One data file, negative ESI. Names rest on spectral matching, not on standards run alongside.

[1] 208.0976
strong (>30%): 66.0338 [C4H4N-]
medium (5-30%): 94.0287 [C5H4NO-] 164.1071 [C10H14NO-]
Result: Ion C11H14NO3-, likely [M-H]- of C11H15NO3; structure open. tR 5.6 min. CE 40.

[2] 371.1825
strong (>30%): 102.0547 [C4H8NO2-] 128.0341 [C5H6NO3-] 130.0857 [C6H12NO2-] 224.1284 [C12H18NO3-]
medium (5-30%): 59.0128 [C2H3O2-] 74.0239 [C2H4NO2-] 84.0441 [C4H6NO-] 110.0240 [C5H4NO2-] 116.0711 [C5H10NO2-] 128.0695 [C6H10NO2-] 129.0550 [C6H9O3-] 140.0592 146.0450 [C5H8NO4-] 152.1059 [C9H14NO-] 155.0821 [C7H11N2O2-] 180.1390 [C11H18NO-] 196.0963 [C10H14NO3-] 197.1279 [C10H17N2O2-] 198.1490 [C11H20NO2-] 242.1403 299.1658 327.1919 [C16H27N2O5-]
Result: The ion is C17H27N2O7-. Class: Carboxylic acids and derivatives. Possibly formed in the source. tR 5.6 min. CE 40.

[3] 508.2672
strong (>30%): 78.9579 [O3P-] 508.2669 [C23H43NO9P- (precursor)]
medium (5-30%): 96.9687 [H2O4P-] 152.9946 [C3H6O5P-] 171.0053 [C3H8O6P-]
Result: Ion C23H43NO9P-, likely [M-H]- of C23H44NO9P; structure open. Class: Glycerophospholipids. tR 5.6 min. CE 40.

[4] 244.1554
strong (>30%): 244.1552 [C12H22NO4- (precursor)]
medium (5-30%): 74.0236 [C2H4NO2-] 85.0648 [C5H9O-] 130.0862 [C6H12NO2-] 200.0167 200.1653 [C11H22NO2-]
weak (<5%): 59.0126 [C2H3O2-] 69.0333 [C4H5O-] 95.9750 114.0916 [C6H12NO-] 116.0336 [C4H6NO3-] 128.0711 [C6H10NO2-] 140.0496 154.1227 [C9H16NO-] 156.1021 [C8H14NO2-] 164.0709 [C9H10NO2-] 182.1180 [C10H16NO2-] 182.1552 200.0899 [C9H14NO4-] 200.1279 [C10H18NO3-]
Result: Ion C12H22NO4-, likely [M-H]- of C12H23NO4; structure open. Class: Carboxylic acids and derivatives. tR 5.6 min. CE 40.
Chance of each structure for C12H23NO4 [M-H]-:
CC(C)CC(O)C(=O)NC(CC(C)C)C(=O)O (0.21)
other (0.79)

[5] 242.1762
strong (>30%): 225.1486 [C13H21O3-] 242.1754 [C13H24NO3- (precursor)]
medium (5-30%): 66.0338 [C4H4N-] 94.0286 [C5H4NO-] 162.0553 181.1588 [C12H21O-] 198.1378
weak (<5%): 82.0287 [C4H4NO-] 88.0386 [C3H6NO2-] 115.0540 [C9H7-] 142.1044 180.0804 198.0915 220.7719 224.1647 [C13H22NO2-] 225.2001
Result: Ion formula probably C13H24NO3-. tR 5.6 min. CE 40.
Chance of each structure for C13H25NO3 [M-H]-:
2-amino-4-oxotridecanoic acid, CCCCCCCCCC(=O)CC(N)C(=O)O (0.10)
13-amino-13-oxotridecanoic acid, NC(=O)CCCCCCCCCCCC(=O)O (in silico) (0.03)
other (0.87)

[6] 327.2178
strong (>30%): 327.2175 [C18H31O5- (precursor)]
medium (5-30%): 171.1018 [C9H15O3-] 183.1383 [C11H19O2-] 211.1330 [C12H19O3-] 229.1437 [C12H21O4-]
weak (<5%): 57.0334 [C3H5O-] 59.0128 85.0283 [C4H5O2-] 97.0643 [C6H9O-] 127.1116 [C8H15O-] 130.0862 137.0965 165.1280 [C11H17O-] 185.1181 [C10H17O3-] 197.1182 [C11H17O3-] 201.1120 209.1165 [C12H17O3-] 221.1155 239.1717 251.1661 291.1954 [C18H27O3-] 309.2087
Result: [M-H]- of C18H32O5. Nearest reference: FA 18:2;O3; the fit is partial. Only the carbons, unsaturation and extra oxygens of the chain are known. tR 5.6 min. CE 40.

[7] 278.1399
strong (>30%): 130.0861 [C6H12NO2-] 142.0862 [C7H12NO2-] 278.1392 [C15H20NO4- (precursor)]
medium (5-30%): 91.0541 [C7H7-] 114.0911 [C6H12NO-] 216.1384 [C14H18NO-]
weak (<5%): 82.0652 [C5H8N-] 119.0490 [C8H7O-] 131.0490 [C9H7O-] 147.0441 [C9H7O2-] 260.1288 [C15H18NO3-]
Result: Ion C15H20NO4-, likely [M-H]- of C15H21NO4; structure open. Class: Carboxylic acids and derivatives. tR 5.6 min. CE 40.
Chance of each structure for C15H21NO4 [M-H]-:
CC(C)CC(NC(=O)C(O)Cc1ccccc1)C(=O)O (in silico) (0.08)
CC(C)CC(O)C(=O)NC(Cc1ccccc1)C(=O)O (0.05)
CC(C)C(C(=O)O)N(C)C(=O)C(O)Cc1ccccc1 (0.04)
CCC(C)C(NC(=O)C(O)Cc1ccccc1)C(=O)O (in silico) (0.04)
other (0.79)

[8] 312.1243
strong (>30%): 176.0706 [C10H10NO2-] 312.1198 [C18H18NO4- (precursor)]
medium (5-30%): 72.0080 [C2H2NO2-] 91.0542 [C7H7-] 118.0654 [C8H8N-] 119.0492 [C8H7O-] 146.0602 [C9H8NO-] 147.0441 [C9H7O2-] 164.0705 [C9H10NO2-] 250.1235 [C17H16NO-]
weak (<5%): 74.0229 [C2H4NO2-] 130.0846 134.0444 [C4H8NO4-] 148.0741 [C9H10NO-] 167.0586 183.0090 184.0129
Result: The ion is C18H18NO4-. tR 5.6 min. CE 40.
